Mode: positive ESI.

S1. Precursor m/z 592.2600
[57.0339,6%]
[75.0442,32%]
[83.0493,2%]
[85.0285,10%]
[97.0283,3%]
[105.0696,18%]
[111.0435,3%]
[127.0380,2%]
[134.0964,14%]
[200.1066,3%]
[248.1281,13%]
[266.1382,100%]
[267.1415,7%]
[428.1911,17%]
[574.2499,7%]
Ion C26H42NO14+, likely [M+H]+ of C26H41NO14; structure open. Retention time: 1.5 min.
Peak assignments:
57.0339 = C3H5O+
75.0442 = C3H7O2+
85.0285 = C4H5O2+
105.0696 = C8H9+
134.0964 = C9H12N+
248.1281 = C14H18NO3+
266.1382 = C14H20NO4+
428.1911 = C20H30NO9+ (C6H12O5 lost)
574.2499 = C26H40NO13+ (H2O lost)

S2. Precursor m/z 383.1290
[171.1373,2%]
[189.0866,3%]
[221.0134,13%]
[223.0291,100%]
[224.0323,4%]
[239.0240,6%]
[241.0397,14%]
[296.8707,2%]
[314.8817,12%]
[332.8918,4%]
Unknown. Retention time: 1.6 min.

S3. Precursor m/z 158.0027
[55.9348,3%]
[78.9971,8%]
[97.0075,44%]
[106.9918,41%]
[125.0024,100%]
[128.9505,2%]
No confident match or formula. Retention time: 2.4 min.

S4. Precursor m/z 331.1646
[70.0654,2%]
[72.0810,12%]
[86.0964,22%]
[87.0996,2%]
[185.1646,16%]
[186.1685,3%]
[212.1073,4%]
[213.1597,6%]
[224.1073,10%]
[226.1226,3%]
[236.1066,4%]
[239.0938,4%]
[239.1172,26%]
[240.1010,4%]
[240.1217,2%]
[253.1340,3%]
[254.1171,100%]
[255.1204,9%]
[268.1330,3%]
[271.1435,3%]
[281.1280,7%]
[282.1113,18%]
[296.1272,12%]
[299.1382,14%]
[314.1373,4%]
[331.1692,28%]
Ion C18H23N2O4+, likely [M+H]+ of C18H22N2O4; structure open. Retention time: 2.5 min.
Peak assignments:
72.0810 = C4H10N+
86.0964 = C5H12N+
224.1073 = C15H14NO+ (C3H9NO3 lost)
236.1066 = C16H14NO+ (C2H9NO3 lost)
239.1172 = C15H15N2O+ (C3H8O3 lost)
240.1010 = C15H14NO2+ (C3H9NO2 lost)
254.1171 = C16H16NO2+ (C2H7NO2 lost)
281.1280 = C17H17N2O2+ (CH6O2 lost)
282.1113 = C17H16NO3+ (CH7NO lost)
296.1272 = C18H18NO3+ (H2O + NH3 lost)
299.1382 = C17H19N2O3+ (CH4O lost)

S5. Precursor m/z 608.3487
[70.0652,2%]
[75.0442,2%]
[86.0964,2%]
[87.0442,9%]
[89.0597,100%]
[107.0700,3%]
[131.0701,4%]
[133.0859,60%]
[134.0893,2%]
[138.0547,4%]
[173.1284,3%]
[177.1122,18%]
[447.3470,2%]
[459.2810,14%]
Ion C25H54NO15+, likely [M+NH4]+ of C25H50O15; structure open. Retention time: 2.7 min.
Candidates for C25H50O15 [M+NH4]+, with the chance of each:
0.13 OCCOCCOCCOCCOCCOCCOCCOCCOCCOCCOC1OCC(O)C(O)C1O (in silico)
0.06 OCCOCCOCCOCCOCCOCCOCCOCCOCCOCCOC1OC(CO)C(O)C1O (in silico)
0.04 O=C(O)OCCOCCOCCOCCOCCOCCOCCOCCOCCOCCOCCOCCO
0.77 something else
Peak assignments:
87.0442 = C4H7O2+
89.0597 = C4H9O2+
177.1122 = C8H17O4+
459.2810 = C20H43O11+ (C5H11NO4 lost)

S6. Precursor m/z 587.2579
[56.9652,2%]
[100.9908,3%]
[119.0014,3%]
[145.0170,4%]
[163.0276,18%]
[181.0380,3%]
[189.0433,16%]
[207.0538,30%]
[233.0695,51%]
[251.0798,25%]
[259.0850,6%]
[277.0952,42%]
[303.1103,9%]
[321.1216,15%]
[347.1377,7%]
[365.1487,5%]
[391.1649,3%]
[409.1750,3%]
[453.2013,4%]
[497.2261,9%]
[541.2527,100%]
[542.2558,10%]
Unassigned. Retention time: 2.8 min.

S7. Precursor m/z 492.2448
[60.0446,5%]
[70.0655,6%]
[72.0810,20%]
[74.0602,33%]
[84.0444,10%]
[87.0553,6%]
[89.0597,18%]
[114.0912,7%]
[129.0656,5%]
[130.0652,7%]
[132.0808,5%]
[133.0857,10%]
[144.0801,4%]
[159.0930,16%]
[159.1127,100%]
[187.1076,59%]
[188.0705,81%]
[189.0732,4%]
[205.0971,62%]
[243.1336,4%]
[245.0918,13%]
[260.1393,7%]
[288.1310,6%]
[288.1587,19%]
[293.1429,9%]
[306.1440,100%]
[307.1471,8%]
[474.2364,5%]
Ion C23H34N5O7+, likely [M+H]+ of C23H33N5O7; structure open. Retention time: 2.9 min.
Candidates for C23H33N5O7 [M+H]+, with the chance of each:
0.21 CC(C)C(NC(=O)C(N)CO)C(=O)NC(C(=O)NC(Cc1c[nH]c2ccccc12)C(=O)O)C(C)O (in silico)
0.79 something else
Peak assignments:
60.0446 = C2H6NO+
70.0655 = C4H8N+
72.0810 = C4H10N+
74.0602 = C3H8NO+
84.0444 = C4H6NO+
87.0553 = C3H7N2O+
89.0597 = C4H9O2+
114.0912 = C6H12NO+
129.0656 = C5H9N2O2+
130.0652 = C9H8N+
132.0808 = C9H10N+
159.1127 = C7H15N2O2+
187.1076 = C8H15N2O3+
188.0705 = C11H10NO2+
205.0971 = C11H13N2O2+
243.1336 = C11H19N2O4+
245.0918 = C13H13N2O3+
260.1393 = C14H18N3O2+
288.1310 = C10H18N5O5+
288.1587 = C17H22NO3+
306.1440 = C15H20N3O4+ (C8H14N2O3 lost)
474.2364 = C23H32N5O6+ (H2O lost)

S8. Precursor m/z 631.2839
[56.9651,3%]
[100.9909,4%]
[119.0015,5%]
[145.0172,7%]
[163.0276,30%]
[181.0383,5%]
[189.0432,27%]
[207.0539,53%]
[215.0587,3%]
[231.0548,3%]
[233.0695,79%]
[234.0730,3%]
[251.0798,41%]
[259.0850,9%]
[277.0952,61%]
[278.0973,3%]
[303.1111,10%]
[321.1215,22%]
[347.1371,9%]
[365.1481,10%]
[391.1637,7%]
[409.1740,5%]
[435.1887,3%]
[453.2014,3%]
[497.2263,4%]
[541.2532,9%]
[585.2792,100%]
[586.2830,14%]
No confident match or formula. Retention time: 2.9 min.

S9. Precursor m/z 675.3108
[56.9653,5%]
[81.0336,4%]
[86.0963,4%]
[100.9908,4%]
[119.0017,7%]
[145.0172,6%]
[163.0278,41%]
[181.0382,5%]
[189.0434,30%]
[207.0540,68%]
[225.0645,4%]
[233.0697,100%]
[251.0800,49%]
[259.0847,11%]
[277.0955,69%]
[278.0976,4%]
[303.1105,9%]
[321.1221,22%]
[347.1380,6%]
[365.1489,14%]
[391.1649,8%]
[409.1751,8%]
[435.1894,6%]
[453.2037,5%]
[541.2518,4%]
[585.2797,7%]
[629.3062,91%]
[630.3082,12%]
Unknown. Retention time: 3.0 min.

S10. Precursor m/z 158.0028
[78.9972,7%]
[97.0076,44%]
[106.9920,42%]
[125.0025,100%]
Unknown. Retention time: 3.1 min.

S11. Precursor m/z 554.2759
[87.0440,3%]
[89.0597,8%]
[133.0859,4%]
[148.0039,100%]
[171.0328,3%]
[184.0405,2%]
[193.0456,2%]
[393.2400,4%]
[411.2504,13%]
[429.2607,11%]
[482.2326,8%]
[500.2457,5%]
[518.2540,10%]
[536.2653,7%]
Ion C26H45NNaO8S+, likely [M+Na]+ of C26H45NO8S; structure open. Retention time: 3.2 min.
Candidates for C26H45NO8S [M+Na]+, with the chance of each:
0.08 CC(CCC(=O)NCCS(=O)(=O)O)C1CCC2C3C(O)C(O)C4CC(O)CCC4(C)C3CC(O)C12C (in silico)
0.04 CC(CCC(=O)NCCS(=O)(=O)O)C1CCC2C3C(O)CC4C(O)C(O)CCC4(C)C3CC(O)C12C
0.88 something else
Peak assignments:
89.0597 = C4H9O2+
148.0039 = C2H7NNaO3S+
429.2607 = C24H38NaO5+ (C2H7NO3S lost)
536.2653 = C26H43NNaO7S+ (H2O lost)

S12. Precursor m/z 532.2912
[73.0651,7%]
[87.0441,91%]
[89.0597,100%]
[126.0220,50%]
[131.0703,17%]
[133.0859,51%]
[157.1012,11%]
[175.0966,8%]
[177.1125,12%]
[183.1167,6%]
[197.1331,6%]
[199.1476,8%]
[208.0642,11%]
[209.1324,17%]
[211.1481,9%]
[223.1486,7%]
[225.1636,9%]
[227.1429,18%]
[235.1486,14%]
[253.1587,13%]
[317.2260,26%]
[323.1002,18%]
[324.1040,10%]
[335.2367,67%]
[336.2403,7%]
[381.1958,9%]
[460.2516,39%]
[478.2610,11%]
Ion C26H46NO8S+, likely [M+H]+ of C26H45NO8S; structure open. Retention time: 3.2 min.
Peak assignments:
73.0651 = C4H9O+
87.0441 = C4H7O2+
89.0597 = C4H9O2+
126.0220 = C2H8NO3S+
131.0703 = C6H11O3+
157.1012 = C12H13+
175.0966 = C8H15O4+
177.1125 = C8H17O4+
183.1167 = C14H15+
197.1331 = C15H17+
199.1476 = C15H19+
208.0642 = C7H14NO4S+
209.1324 = C16H17+
211.1481 = C16H19+
223.1486 = C17H19+
225.1636 = C17H21+
227.1429 = C16H19O+
235.1486 = C18H19+
253.1587 = C18H21O+
317.2260 = C24H29+
335.2367 = C24H31O+ (C2H15NO7S lost)
460.2516 = C26H38NO4S+ (H8O4 lost)
478.2610 = C26H40NO5S+ (3 H2O lost)

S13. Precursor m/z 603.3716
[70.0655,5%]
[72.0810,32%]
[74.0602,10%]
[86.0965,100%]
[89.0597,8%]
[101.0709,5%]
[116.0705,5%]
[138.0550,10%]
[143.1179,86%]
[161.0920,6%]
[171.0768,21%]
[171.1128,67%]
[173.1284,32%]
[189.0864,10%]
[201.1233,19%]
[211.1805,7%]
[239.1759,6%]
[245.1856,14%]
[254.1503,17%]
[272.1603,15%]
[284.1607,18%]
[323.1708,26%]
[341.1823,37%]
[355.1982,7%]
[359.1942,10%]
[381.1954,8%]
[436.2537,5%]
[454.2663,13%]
Ion C27H51N6O9+, likely [M+H]+ of C27H50N6O9; structure open. Retention time: 3.2 min.
Peak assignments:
70.0655 = C4H8N+
72.0810 = C4H10N+
74.0602 = C3H8NO+
86.0965 = C5H12N+
89.0597 = C4H9O2+
101.0709 = C4H9N2O+
116.0705 = C5H10NO2+
138.0550 = C7H8NO2+
143.1179 = C7H15N2O+
161.0920 = C6H13N2O3+
171.0768 = C7H11N2O3+
171.1128 = C8H15N2O2+
173.1284 = C8H17N2O2+
189.0864 = C7H13N2O4+
201.1233 = C9H17N2O3+
211.1805 = C12H23N2O+
239.1759 = C13H23N2O2+
245.1856 = C12H25N2O3+
254.1503 = C12H20N3O3+
272.1603 = C12H22N3O4+
284.1607 = C13H22N3O4+
341.1823 = C15H25N4O5+
355.1982 = C16H27N4O5+
359.1942 = C17H29NO7+•
436.2537 = C20H38NO9+ (C7H13N5 lost)
454.2663 = C21H36N5O6+ (C6H15NO3 lost)

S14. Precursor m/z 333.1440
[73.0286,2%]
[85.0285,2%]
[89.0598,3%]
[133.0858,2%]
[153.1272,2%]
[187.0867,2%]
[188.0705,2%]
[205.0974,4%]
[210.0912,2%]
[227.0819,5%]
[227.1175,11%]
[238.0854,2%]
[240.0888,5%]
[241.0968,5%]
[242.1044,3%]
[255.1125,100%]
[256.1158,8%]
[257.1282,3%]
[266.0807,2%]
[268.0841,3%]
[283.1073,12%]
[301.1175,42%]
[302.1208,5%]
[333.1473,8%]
Ion C17H21N2O5+, likely [M+H]+ of C17H20N2O5; structure open. Retention time: 3.5 min.
Peak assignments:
227.0819 = C13H11N2O2+ (C4H10O3 lost)
227.1175 = C14H15N2O+ (C3H6O4 lost)
241.0968 = C14H13N2O2+ (C3H8O3 lost)
255.1125 = C15H15N2O2+ (C2H6O3 lost)
283.1073 = C16H15N2O3+ (CH6O2 lost)
301.1175 = C16H17N2O4+ (CH4O lost)
333.1473 = C17H21N2O5+ precursor

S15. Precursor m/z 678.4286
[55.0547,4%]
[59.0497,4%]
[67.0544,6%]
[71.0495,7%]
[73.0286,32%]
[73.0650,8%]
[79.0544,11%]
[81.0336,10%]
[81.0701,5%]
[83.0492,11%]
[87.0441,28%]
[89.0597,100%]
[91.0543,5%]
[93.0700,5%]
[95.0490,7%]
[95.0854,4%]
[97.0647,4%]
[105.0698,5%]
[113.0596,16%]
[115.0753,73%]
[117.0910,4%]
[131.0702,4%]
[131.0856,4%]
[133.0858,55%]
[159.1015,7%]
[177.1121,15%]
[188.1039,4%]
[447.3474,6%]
Ion C30H64NO15+, likely [M+NH4]+ of C30H60O15; structure open. Retention time: 3.5 min.
Candidates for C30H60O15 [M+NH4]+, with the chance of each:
0.14 CCCC(=O)OCCOCCOCCOCCOCCOCCOCCOCCOCCOCCOCCOCCOCCO (in silico)
0.11 C=COCCOCCOCCOCCOCCOCCOCCOCCOCCOCCOCCOCCOCCOCCO
0.04 CC(C)C(=O)OCCOCCOCCOCCOCCOCCOCCOCCOCCOCCOCCOCCOCCO (in silico)
0.71 something else
Peak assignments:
55.0547 = C4H7+
59.0497 = C3H7O+
67.0544 = C5H7+
71.0495 = C4H7O+
73.0286 = C3H5O2+
73.0650 = C4H9O+
79.0544 = C6H7+
81.0336 = C5H5O+
81.0701 = C6H9+
83.0492 = C5H7O+
87.0441 = C4H7O2+
89.0597 = C4H9O2+
91.0543 = C7H7+
93.0700 = C7H9+
95.0490 = C6H7O+
97.0647 = C6H9O+
105.0698 = C8H9+
113.0596 = C6H9O2+
115.0753 = C6H11O2+
131.0856 = C10H11+
159.1015 = C8H15O3+
177.1121 = C8H17O4+

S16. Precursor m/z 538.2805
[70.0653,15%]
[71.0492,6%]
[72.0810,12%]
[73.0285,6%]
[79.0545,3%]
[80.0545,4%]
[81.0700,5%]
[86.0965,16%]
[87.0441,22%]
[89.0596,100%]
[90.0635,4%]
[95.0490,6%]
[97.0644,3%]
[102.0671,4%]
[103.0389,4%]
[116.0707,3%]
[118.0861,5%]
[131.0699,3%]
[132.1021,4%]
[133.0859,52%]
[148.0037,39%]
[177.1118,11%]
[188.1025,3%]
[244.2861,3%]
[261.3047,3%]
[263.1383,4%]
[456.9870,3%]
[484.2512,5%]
Ion C26H45NNaO7S+, likely [M+Na]+ of C26H45NO7S; structure open. Class: Steroids and steroid derivatives. Retention time: 3.5 min.
Peak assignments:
70.0653 = C4H8N+
71.0492 = C4H7O+
72.0810 = C4H10N+
73.0285 = C3H5O2+
81.0700 = C6H9+
86.0965 = C5H12N+
87.0441 = C4H7O2+
95.0490 = C6H7O+
103.0389 = C4H7O3+
118.0861 = C5H12NO2+
132.1021 = C6H14NO2+

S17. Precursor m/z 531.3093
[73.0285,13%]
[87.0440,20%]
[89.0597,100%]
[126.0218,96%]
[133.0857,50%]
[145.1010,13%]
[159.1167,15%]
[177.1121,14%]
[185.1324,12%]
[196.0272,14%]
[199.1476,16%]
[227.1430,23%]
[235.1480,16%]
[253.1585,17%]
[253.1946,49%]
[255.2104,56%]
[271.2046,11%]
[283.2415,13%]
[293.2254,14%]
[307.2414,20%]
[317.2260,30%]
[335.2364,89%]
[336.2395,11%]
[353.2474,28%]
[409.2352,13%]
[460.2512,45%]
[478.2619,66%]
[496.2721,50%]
Ion C26H47N2O7S+, likely [M+NH4]+ of C26H43NO7S; structure open. Retention time: 3.7 min.
Candidates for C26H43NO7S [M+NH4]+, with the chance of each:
0.45 7-oxo-taurodeoxycholate, CC(CCC(=O)NCCS(=O)(=O)O)C1CCC2C3C(=O)CC4CC(O)CCC4(C)C3CC(O)C12C
0.55 something else
Peak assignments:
73.0285 = C3H5O2+
87.0440 = C4H7O2+
126.0218 = C2H8NO3S+
145.1010 = C11H13+
159.1167 = C12H15+
185.1324 = C14H17+
196.0272 = C5H10NO5S+
199.1476 = C15H19+
227.1430 = C16H19O+
253.1946 = C19H25+
255.2104 = C19H27+
271.2046 = C19H27O+
283.2415 = C21H31+
293.2254 = C14H33N2O2S+
409.2352 = C18H37N2O6S+ (C8H10O lost)
460.2512 = C26H38NO4S+ (H9NO3 lost)
478.2619 = C26H40NO5S+ (2 H2O + NH3 lost)
496.2721 = C26H42NO6S+ (H2O + NH3 lost)

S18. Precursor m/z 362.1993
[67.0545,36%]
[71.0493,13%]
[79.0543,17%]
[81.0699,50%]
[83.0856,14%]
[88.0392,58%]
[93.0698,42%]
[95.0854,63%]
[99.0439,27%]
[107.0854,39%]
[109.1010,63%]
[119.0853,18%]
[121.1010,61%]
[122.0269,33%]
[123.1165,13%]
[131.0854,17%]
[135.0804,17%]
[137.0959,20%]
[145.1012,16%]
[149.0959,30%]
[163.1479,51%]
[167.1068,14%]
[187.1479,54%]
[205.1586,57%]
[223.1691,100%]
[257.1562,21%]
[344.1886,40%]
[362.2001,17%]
Ion C17H32NO5S+, likely [M+H]+ of C17H31NO5S; structure open. Retention time: 3.7 min.
Peak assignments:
67.0545 = C5H7+
71.0493 = C4H7O+
79.0543 = C6H7+
81.0699 = C6H9+
83.0856 = C6H11+
88.0392 = C3H6NO2+
93.0698 = C7H9+
95.0854 = C7H11+
99.0439 = C5H7O2+
107.0854 = C8H11+
109.1010 = C8H13+
119.0853 = C9H11+
121.1010 = C9H13+
122.0269 = C3H8NO2S+
123.1165 = C9H15+
131.0854 = C10H11+
135.0804 = C9H11O+
137.0959 = C9H13O+
145.1012 = C11H13+
149.0959 = C10H13O+
163.1479 = C12H19+ (C5H13NO5S lost)
167.1068 = C10H15O2+ (C7H17NO3S lost)
187.1479 = C14H19+ (C3H13NO5S lost)
205.1586 = C14H21O+ (C3H11NO4S lost)
223.1691 = C14H23O2+ (C3H9NO3S lost)
257.1562 = C14H25O2S+ (C3H7NO3 lost)
344.1886 = C17H30NO4S+ (H2O lost)
362.2001 = C17H32NO5S+ precursor

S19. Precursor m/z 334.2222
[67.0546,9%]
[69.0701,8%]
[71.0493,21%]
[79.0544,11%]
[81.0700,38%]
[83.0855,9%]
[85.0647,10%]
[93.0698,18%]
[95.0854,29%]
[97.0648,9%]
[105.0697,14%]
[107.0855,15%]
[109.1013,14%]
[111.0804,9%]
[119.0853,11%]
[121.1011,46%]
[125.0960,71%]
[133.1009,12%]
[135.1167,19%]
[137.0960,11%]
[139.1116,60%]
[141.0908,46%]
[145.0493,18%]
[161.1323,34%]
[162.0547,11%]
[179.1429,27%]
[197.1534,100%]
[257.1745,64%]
Ion C16H32NO6+, likely [M+NH4]+ of C16H28O6; structure open. Retention time: 4.0 min.
Peak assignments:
67.0546 = C5H7+
69.0701 = C5H9+
71.0493 = C4H7O+
79.0544 = C6H7+
81.0700 = C6H9+
83.0855 = C6H11+
85.0647 = C5H9O+
93.0698 = C7H9+
95.0854 = C7H11+
97.0648 = C6H9O+
105.0697 = C8H9+
107.0855 = C8H11+
109.1013 = C8H13+
111.0804 = C7H11O+
119.0853 = C9H11+
121.1011 = C9H13+
125.0960 = C8H13O+
135.1167 = C10H15+ (C6H17NO6 lost)
137.0960 = C9H13O+ (C7H19NO5 lost)
139.1116 = C9H15O+ (C7H17NO5 lost)
141.0908 = C8H13O2+ (C8H19NO4 lost)
145.0493 = C6H9O4+ (C10H23NO2 lost)
161.1323 = C12H17+ (C4H15NO6 lost)
162.0547 = C9H8NO2+ (C7H24O4 lost)
179.1429 = C12H19O+ (C4H13NO5 lost)
197.1534 = C12H21O2+ (C4H11NO4 lost)
257.1745 = C14H25O4+ (C2H7NO2 lost)

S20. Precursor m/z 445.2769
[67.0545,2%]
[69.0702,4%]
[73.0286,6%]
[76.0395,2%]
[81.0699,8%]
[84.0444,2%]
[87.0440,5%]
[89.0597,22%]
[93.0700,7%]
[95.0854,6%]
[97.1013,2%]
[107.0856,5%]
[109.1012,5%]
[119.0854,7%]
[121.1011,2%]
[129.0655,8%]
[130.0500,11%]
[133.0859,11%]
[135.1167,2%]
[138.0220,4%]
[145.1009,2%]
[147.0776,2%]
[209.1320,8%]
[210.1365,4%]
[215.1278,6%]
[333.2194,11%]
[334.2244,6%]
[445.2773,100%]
Ion C21H42NaO8+, likely [M+Na]+ of C21H42O8; structure open. Another ion of the same compound would help confirm this. Retention time: 4.2 min.
Peak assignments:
67.0545 = C5H7+
69.0702 = C5H9+
73.0286 = C3H5O2+
81.0699 = C6H9+
87.0440 = C4H7O2+
89.0597 = C4H9O2+
93.0700 = C7H9+
95.0854 = C7H11+
97.1013 = C7H13+
107.0856 = C8H11+
109.1012 = C8H13+
119.0854 = C9H11+
121.1011 = C9H13+
135.1167 = C10H15+
145.1009 = C11H13+
209.1320 = C16H17+
215.1278 = C11H19O4+
445.2773 = C21H42NaO8+ precursor

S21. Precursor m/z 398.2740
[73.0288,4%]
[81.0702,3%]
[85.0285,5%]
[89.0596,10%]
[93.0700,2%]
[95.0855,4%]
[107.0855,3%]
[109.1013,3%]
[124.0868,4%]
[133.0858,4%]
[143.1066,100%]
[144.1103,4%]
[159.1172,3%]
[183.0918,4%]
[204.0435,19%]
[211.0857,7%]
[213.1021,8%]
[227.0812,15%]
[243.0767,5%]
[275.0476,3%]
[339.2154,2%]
Ion formula C18H40NO8+; adduct and structure open. Retention time: 4.3 min.
Peak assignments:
85.0285 = C4H5O2+
89.0596 = C4H9O2+
95.0855 = C7H11+
143.1066 = C8H15O2+

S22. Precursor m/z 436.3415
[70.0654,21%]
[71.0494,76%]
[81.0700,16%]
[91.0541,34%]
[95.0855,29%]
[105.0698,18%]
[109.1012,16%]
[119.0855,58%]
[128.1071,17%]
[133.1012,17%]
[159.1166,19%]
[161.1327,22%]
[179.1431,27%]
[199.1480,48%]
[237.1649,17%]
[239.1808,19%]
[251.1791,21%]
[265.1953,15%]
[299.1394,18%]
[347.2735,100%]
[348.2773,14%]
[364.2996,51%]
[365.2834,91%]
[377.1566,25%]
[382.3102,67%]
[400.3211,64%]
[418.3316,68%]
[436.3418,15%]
Ion C26H46NO4+, likely [M+H]+ of C26H45NO4; structure open. Retention time: 4.4 min.
Peak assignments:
70.0654 = C4H8N+
71.0494 = C4H7O+
81.0700 = C6H9+
91.0541 = C7H7+
95.0855 = C7H11+
105.0698 = C8H9+
109.1012 = C8H13+
119.0855 = C9H11+
128.1071 = C7H14NO+
159.1166 = C12H15+
161.1327 = C12H17+
179.1431 = C12H19O+
199.1480 = C15H19+
347.2735 = C26H35+ (H11NO4 lost)
364.2996 = C26H38N+ (H8O4 lost)
365.2834 = C26H37O+ (H9NO3 lost)
382.3102 = C26H40NO+ (3 H2O lost)
400.3211 = C26H42NO2+ (2 H2O lost)
418.3316 = C26H44NO3+ (H2O lost)
436.3418 = C26H46NO4+ precursor

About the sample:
Source: Homo sapiens
Mass spectrometer: Q Exactive
Study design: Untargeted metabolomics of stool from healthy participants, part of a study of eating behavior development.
Extract: ethanol-water (9:1)
Material: stool
Clinical group: healthy
Method: C18 RP-UHPLC, Q Exactive, positive mode
Dataset: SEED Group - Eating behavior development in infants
